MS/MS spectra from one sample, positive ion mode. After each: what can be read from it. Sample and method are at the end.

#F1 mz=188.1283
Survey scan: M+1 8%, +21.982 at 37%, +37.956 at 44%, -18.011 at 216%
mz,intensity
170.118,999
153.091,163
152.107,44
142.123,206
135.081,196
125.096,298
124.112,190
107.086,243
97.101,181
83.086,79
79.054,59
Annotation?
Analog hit: Azelaic acid | O=C(O)CCCCCCCC(=O)O | [M+H]+ | delta -0.9840 | +HN -O. Formula C9H17NO3, [M+H]+. The link is tentative. Observed at 0.7 min. Collision energy 30.
Peak assignments: 79.054 = C6H7+; 83.086 = C6H11+; 97.101 = C7H13+ (C2H5NO3 lost); 107.086 = C8H11+ (CH7NO3 lost); 124.112 = C8H14N+ (CH2O2 + H2O lost); 125.096 = C8H13O+ (CH5NO2 lost); 135.081 = C9H11O+ (2 H2O + NH3 lost); 142.123 = C8H16NO+ (CH2O2 lost); 152.107 = C9H14NO+ (2 H2O lost); 153.091 = C9H13O2+ (H2O + NH3 lost); 170.118 = C9H16NO2+ (H2O lost)

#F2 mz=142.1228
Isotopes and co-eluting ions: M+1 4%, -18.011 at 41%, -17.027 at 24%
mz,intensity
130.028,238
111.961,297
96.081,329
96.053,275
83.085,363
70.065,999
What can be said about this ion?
Composition C8H16NO+; not identified further. Observed at 0.7 min. Collision energy 30.
Peak assignments: 70.065 = C4H8N+ (C4H8O lost); 83.085 = C6H11+ (C2H5NO lost); 96.081 = C6H10N+ (C2H6O lost)

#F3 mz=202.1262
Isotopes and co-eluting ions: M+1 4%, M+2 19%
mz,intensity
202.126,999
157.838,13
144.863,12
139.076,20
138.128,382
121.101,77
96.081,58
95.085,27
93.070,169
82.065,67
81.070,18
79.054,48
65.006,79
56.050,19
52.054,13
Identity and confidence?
Neutral formula C10H19NOS ([M+H]+); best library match 9-methanesulfinylnonanenitrile, SMILES C(C#N)CCCCCCCS(C)=O. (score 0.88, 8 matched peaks). Observed at 0.7 min. Collision energy 30.
Peak assignments: 79.054 = C6H7+; 81.070 = C6H9+; 82.065 = C5H8N+ (*CCCCC#N); 93.070 = C7H9+; 95.085 = C7H11+; 96.081 = C6H10N+ (*CCCCCC#N); 121.101 = C9H13+ (CH7NOS lost); 138.128 = C9H16N+ (*CCCCCCCCC#N); 202.126 = C10H20NOS+ precursor

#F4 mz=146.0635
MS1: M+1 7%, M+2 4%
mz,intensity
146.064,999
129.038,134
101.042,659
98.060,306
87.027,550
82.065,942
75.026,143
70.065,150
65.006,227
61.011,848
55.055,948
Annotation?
Composition C6H12NOS+; not identified further. Observed at 0.7 min. Collision energy 30.
Peak assignments: 55.055 = C4H7+ (C2H5NOS lost); 61.011 = C2H5S+ (C4H7NO lost); 65.006 = CH5OS+ (C5H7N lost); 70.065 = C4H8N+ (C2H4OS lost); 75.026 = C3H7S+ (C3H5NO lost); 82.065 = C5H8N+ (CH4OS lost); 87.027 = C4H7S+ (C2H5NO lost); 98.060 = C5H8NO+ (CH4S lost); 101.042 = C5H9S+ (CH3NO lost); 129.038 = C6H9OS+ (NH3 lost); 146.064 = C6H12NOS+ precursor

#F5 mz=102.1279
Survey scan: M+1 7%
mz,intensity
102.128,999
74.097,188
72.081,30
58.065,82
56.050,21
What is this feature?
C6H16N+; most likely C6H15N as [M+H]+. No structure assigned. Class: Organonitrogen compounds. Observed at 0.7 min. Collision energy 30.
Peak assignments: 58.065 = C3H8N+ (C3H8 lost); 72.081 = C4H10N+ (C2H6 lost); 74.097 = C4H12N+ (C2H4 lost); 102.128 = C6H16N+ precursor
Ranked candidates for C6H15N [M+H]+: Triethylamine, CCN(CC)CC (45%); not listed (55%)

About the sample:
Organism: Arabidopsis thaliana
Acquired on: Thermo Q Exactive HF hybrid Orbitrap
Run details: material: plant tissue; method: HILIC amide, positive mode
Study: Arabidopsis Nit1 knockout metabolomics
Repository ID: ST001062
